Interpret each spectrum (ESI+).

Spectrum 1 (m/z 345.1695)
345.1683;1.000 = C20H25O5+ (precursor)
327.1593;0.187 = C20H23O4+ (loss of H2O)
327.1968;0.176
299.1645;0.142 = C19H23O3+ (loss of CH2O2)
285.1493;0.120 = C18H21O3+ (loss of C2H4O2)
137.0963;0.112 = C9H13O+
267.1383;0.110 = C18H19O2+ (loss of C2H6O3)
299.2008;0.103
159.1169;0.103 = C12H15+
281.1540;0.094 = C19H21O2+ (loss of CH2O2 + H2O)
243.1381;0.091 = C16H19O2+
285.1858;0.090
145.1015;0.087 = C11H13+
309.1847;0.086
105.0701;0.085 = C8H9+
187.1125;0.081 = C13H15O+
157.1015;0.080 = C12H13+
133.1016;0.079 = C10H13+
309.1497;0.077 = C20H21O3+ (loss of 2 H2O)
95.0858;0.076 = C7H11+
119.0855;0.075 = C9H11+
123.0807;0.075 = C8H11O+
Composition C20H25O5+; not identified further. Elutes at 8.8 min.

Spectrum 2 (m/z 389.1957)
389.1944;1.000 = C22H29O6+ (precursor)
371.1850;0.271 = C22H27O5+ (loss of H2O)
353.1744;0.112 = C22H25O4+ (loss of 2 H2O)
157.1013;0.104 = C12H13+
121.1013;0.103 = C9H13+
343.1900;0.092 = C21H27O4+ (loss of CH2O2)
109.1015;0.091 = C8H13+
93.0700;0.091 = C7H9+
105.0700;0.087 = C8H9+
171.1174;0.087 = C13H15+
107.0855;0.080 = C8H11+
133.1012;0.079 = C10H13+
311.1656;0.078
95.0856;0.077 = C7H11+
269.1551;0.076
145.1010;0.076 = C11H13+
371.2234;0.075
227.1434;0.075 = C16H19O+
329.1764;0.075
119.0858;0.074 = C9H11+
325.1784;0.073
173.0965;0.073 = C12H13O+
Composition C22H29O6+; not identified further. Elutes at 8.8 min.

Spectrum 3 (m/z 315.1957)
315.1962;1.000 = C20H27O3+ (precursor)
297.1854;0.242 = C20H25O2+ (loss of H2O)
297.1492;0.063
251.1796;0.059 = C19H23+ (loss of CH2O2 + H2O)
269.1541;0.056 = C18H21O2+ (loss of C2H6O)
209.1330;0.056 = C16H17+
157.1017;0.053 = C12H13+
119.0856;0.052 = C9H11+
269.1906;0.048 = C19H25O+ (loss of CH2O2)
241.1229;0.046 = C16H17O2+ (loss of C4H10O)
255.1379;0.045 = C17H19O2+ (loss of C3H8O)
195.1168;0.044 = C15H15+
159.1171;0.043 = C12H15+
145.1016;0.042 = C11H13+
185.1332;0.042 = C14H17+
227.1441;0.040 = C16H19O+ (loss of C4H8O2)
197.1327;0.037 = C15H17+
143.0858;0.037 = C11H11+
121.1014;0.036 = C9H13+
169.1016;0.036 = C13H13+
81.0702;0.035 = C6H9+
213.1283;0.034 = C15H17O+
Composition C20H27O3+; not identified further. Elutes at 8.8 min.

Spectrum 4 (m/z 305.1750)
305.1746;1.000 = C18H25O4+ (precursor)
287.1648;0.523 = C18H23O3+ (loss of H2O)
259.1692;0.385 = C17H23O2+ (loss of CH2O2)
171.1171;0.264 = C13H15+
159.1170;0.234 = C12H15+
245.1538;0.226 = C16H21O2+ (loss of C2H4O2)
157.1014;0.208 = C12H13+
269.1539;0.181 = C18H21O2+ (loss of 2 H2O)
199.1480;0.178 = C15H19+
241.1588;0.169 = C17H21O+ (loss of CH2O2 + H2O)
227.1427;0.168 = C16H19O+ (loss of C2H6O3)
145.1010;0.167 = C11H13+
107.0858;0.156 = C8H11+
185.1329;0.155 = C14H17+
287.2003;0.154
287.1293;0.152
123.0808;0.136 = C8H11O+
133.1015;0.132 = C10H13+
173.1329;0.132 = C13H17+
187.1120;0.128 = C13H15O+
109.1013;0.126 = C8H13+
245.1172;0.125 = C15H17O3+ (loss of C3H8O)
Composition C18H25O4+; not identified further. Elutes at 8.8 min.

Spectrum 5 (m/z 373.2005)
373.1996;1.000 = C22H29O5+ (precursor)
355.1903;0.143 = C22H27O4+ (loss of H2O)
295.1697;0.080 = C20H23O2+ (loss of C2H6O3)
327.1959;0.079 = C21H27O3+ (loss of CH2O2)
183.1170;0.077 = C14H15+
309.1852;0.075 = C21H25O2+ (loss of CH2O2 + H2O)
107.0859;0.073 = C8H11+
337.1796;0.070 = C22H25O3+ (loss of 2 H2O)
109.0649;0.069 = C7H9O+
159.0806;0.069 = C11H11O+
161.0967;0.066 = C11H13O+
341.1749;0.064 = C21H25O4+ (loss of CH4O)
95.0857;0.063 = C7H11+
119.0855;0.060 = C9H11+
145.1015;0.059 = C11H13+
123.0804;0.058 = C8H11O+
157.1014;0.057 = C12H13+
355.2279;0.056
355.1539;0.056
133.1015;0.053 = C10H13+
121.1013;0.052 = C9H13+
313.1793;0.051 = C20H25O3+ (loss of C2H4O2)
Composition C22H29O5+; not identified further. Elutes at 8.8 min.

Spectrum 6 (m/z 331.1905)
331.1896;1.000 = C20H27O4+ (precursor)
313.1801;0.344 = C20H25O3+ (loss of H2O)
285.1849;0.326 = C19H25O2+ (loss of CH2O2)
135.0805;0.189 = C9H11O+
313.1429;0.180
267.1743;0.161 = C19H23O+ (loss of CH2O2 + H2O)
107.0855;0.155 = C8H11+
271.1697;0.152 = C18H23O2+ (loss of C2H4O2)
119.0857;0.149 = C9H11+
171.1171;0.146 = C13H15+
183.1170;0.144 = C14H15+
157.1015;0.143 = C12H13+
211.1122;0.139 = C15H15O+
159.1171;0.134 = C12H15+
225.1273;0.132 = C16H17O+
257.1542;0.132 = C17H21O2+ (loss of C3H6O2)
133.1014;0.127 = C10H13+
253.1585;0.116 = C18H21O+ (loss of C2H6O3)
169.1015;0.115 = C13H13+
145.1013;0.107 = C11H13+
153.0912;0.106 = C9H13O2+
197.1328;0.106 = C15H17+
Composition C20H27O4+; not identified further. Elutes at 8.9 min.

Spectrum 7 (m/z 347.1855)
347.1844;1.000 = C20H27O5+ (precursor)
283.1698;0.407 = C19H23O2+ (loss of CH2O2 + H2O)
329.1751;0.406 = C20H25O4+ (loss of H2O)
301.1801;0.333 = C19H25O3+ (loss of CH2O2)
311.1638;0.189 = C20H23O3+ (loss of 2 H2O)
269.1541;0.186 = C18H21O2+ (loss of C2H6O3)
121.1011;0.157 = C9H13+
273.1850;0.147 = C18H25O2+ (loss of C2H2O3)
287.1648;0.145 = C18H23O3+ (loss of C2H4O2)
255.1753;0.145 = C18H23O+ (loss of C2H4O4)
171.1172;0.143 = C13H15+
241.1596;0.137 = C17H21O+
145.1016;0.125 = C11H13+
107.0857;0.124 = C8H11+
195.1171;0.121 = C15H15+
95.0855;0.118 = C7H11+
159.1171;0.117 = C12H15+
329.2117;0.114
81.0700;0.111 = C6H9+
157.1015;0.109 = C12H13+
185.1329;0.107 = C14H17+
135.0805;0.106 = C9H11O+
Composition C20H27O5+; not identified further. Elutes at 8.9 min.

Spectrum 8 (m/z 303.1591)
303.1590;1.000 = C18H23O4+ (precursor)
285.1491;0.448 = C18H21O3+ (loss of H2O)
285.1853;0.392
257.1544;0.389 = C17H21O2+ (loss of CH2O2)
243.1382;0.314 = C16H19O2+ (loss of C2H4O2)
197.1327;0.257 = C15H17+
215.1432;0.253 = C15H19O+ (loss of C3H4O3)
157.1014;0.206 = C12H13+
107.0856;0.180 = C8H11+
121.1011;0.179 = C9H13+
95.0856;0.177 = C7H11+
159.1169;0.177 = C12H15+
239.1432;0.175 = C17H19O+ (loss of CH2O2 + H2O)
257.1910;0.171
185.1318;0.168 = C14H17+
171.1160;0.167 = C13H15+
211.1489;0.161 = C16H19+ (loss of C2H4O4)
133.1013;0.150 = C10H13+
187.1117;0.138 = C13H15O+
93.0701;0.135 = C7H9+
173.1328;0.134 = C13H17+
201.0913;0.134 = C13H13O2+
Composition C18H23O4+; not identified further. Elutes at 8.9 min.

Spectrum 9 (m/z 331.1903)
331.1900;1.000 = C20H27O4+ (precursor)
313.1802;0.453 = C20H25O3+ (loss of H2O)
109.1013;0.333 = C8H13+
159.0805;0.327 = C11H11O+
285.1850;0.300 = C19H25O2+ (loss of CH2O2)
111.1169;0.264 = C8H15+
269.1905;0.174 = C19H25O+ (loss of CH2O3)
185.0965;0.172 = C13H13O+
173.0964;0.169 = C12H13O+
171.1176;0.158 = C13H15+
295.1693;0.144 = C20H23O2+ (loss of 2 H2O)
267.1748;0.135 = C19H23O+ (loss of CH2O2 + H2O)
271.1704;0.126 = C18H23O2+ (loss of C2H4O2)
203.0702;0.125 = C12H11O3+
225.1642;0.121 = C17H21+
229.1229;0.117 = C15H17O2+
171.0800;0.116 = C12H11O+
133.1014;0.113 = C10H13+
95.0855;0.113 = C7H11+
157.1016;0.112 = C12H13+
313.1438;0.109
185.1323;0.109 = C14H17+
Composition C20H27O4+; not identified further. Elutes at 9.0 min.

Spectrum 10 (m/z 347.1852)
347.1848;1.000 = C20H27O5+ (precursor)
329.1751;0.406 = C20H25O4+ (loss of H2O)
283.1696;0.360 = C19H23O2+ (loss of CH2O2 + H2O)
301.1797;0.282 = C19H25O3+ (loss of CH2O2)
171.1171;0.251 = C13H15+
269.1533;0.246 = C18H21O2+ (loss of C2H6O3)
199.1114;0.208 = C14H15O+
159.1169;0.196 = C12H15+
157.1013;0.188 = C12H13+
119.0855;0.179 = C9H11+
121.1012;0.172 = C9H13+
329.2126;0.164
107.0855;0.160 = C8H11+
173.1324;0.158 = C13H17+
95.0855;0.156 = C7H11+
213.1276;0.156 = C15H17O+
145.1013;0.151 = C11H13+
241.1596;0.148 = C17H21O+
185.1326;0.148 = C14H17+
287.1638;0.134 = C18H23O3+ (loss of C2H4O2)
159.0811;0.134 = C11H11O+
109.0650;0.133 = C7H9O+
Composition C20H27O5+; not identified further. Elutes at 9.0 min.

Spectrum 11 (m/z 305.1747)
305.1747;1.000 = C18H25O4+ (precursor)
287.1644;0.662 = C18H23O3+ (loss of H2O)
259.1695;0.436 = C17H23O2+ (loss of CH2O2)
273.0757;0.306
159.1170;0.302 = C12H15+
199.1492;0.245 = C15H19+
171.1171;0.239 = C13H15+
121.1015;0.225 = C9H13+
245.1547;0.212 = C16H21O2+ (loss of C2H4O2)
269.1536;0.208 = C18H21O2+ (loss of 2 H2O)
241.1587;0.203 = C17H21O+ (loss of CH2O2 + H2O)
107.0855;0.199 = C8H11+
203.1068;0.194 = C13H15O2+
145.1014;0.192 = C11H13+
157.1014;0.191 = C12H13+
259.1334;0.184 = C16H19O3+ (loss of C2H6O)
185.1327;0.181 = C14H17+
119.0859;0.179 = C9H11+
173.1325;0.178 = C13H17+
287.2003;0.167
187.1118;0.166 = C13H15O+
133.1015;0.162 = C10H13+
Composition C18H25O4+; not identified further. Elutes at 9.0 min.
Structure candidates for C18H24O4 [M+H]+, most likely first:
C=C1CCC(C2CC(=O)OC2=O)C(=O)CCC2C1CC2(C)C: 0.27
CC1C2OC3(C)CC4(C=CC(=O)C(C)(CCC(=O)O)C24)CC13: 0.07
CC1=CC(=O)C(C)(CCC(=O)O)C2C3CC4CC12CC4(C)O3: 0.05
other: 0.61

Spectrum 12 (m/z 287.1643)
287.1642;1.000 = C18H23O3+ (precursor)
269.1542;0.370 = C18H21O2+ (loss of H2O)
173.0962;0.337 = C12H13O+
185.1327;0.263 = C14H17+
227.1430;0.256 = C16H19O+ (loss of C2H4O2)
241.1589;0.228 = C17H21O+ (loss of CH2O2)
199.1480;0.162 = C15H19+ (loss of C3H4O3)
171.1170;0.156 = C13H15+
227.1082;0.155
145.1008;0.141 = C11H13+
201.1276;0.136 = C14H17O+ (loss of C4H6O2)
157.1014;0.135 = C12H13+
159.1170;0.134 = C12H15+
213.0910;0.131 = C14H13O2+ (loss of C4H10O)
259.1689;0.131 = C17H23O2+ (loss of CO)
149.0598;0.117 = C9H9O2+
171.0802;0.108 = C12H11O+
187.1120;0.107 = C13H15O+
95.0856;0.102 = C7H11+
213.1278;0.100 = C15H17O+ (loss of C3H6O2)
107.0856;0.100 = C8H11+
241.0023;0.100
Composition C18H23O3+; not identified further. Elutes at 9.0 min.

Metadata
Source given for the study: environmental samples
Mass spectrometer: Q Exactive
Method: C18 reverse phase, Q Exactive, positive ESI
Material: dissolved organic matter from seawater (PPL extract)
Extract: solid phase extraction (PPL), methanol
Dataset: Lab ETNP 2017 and 2018
Tags: DOM, marine metabolomes
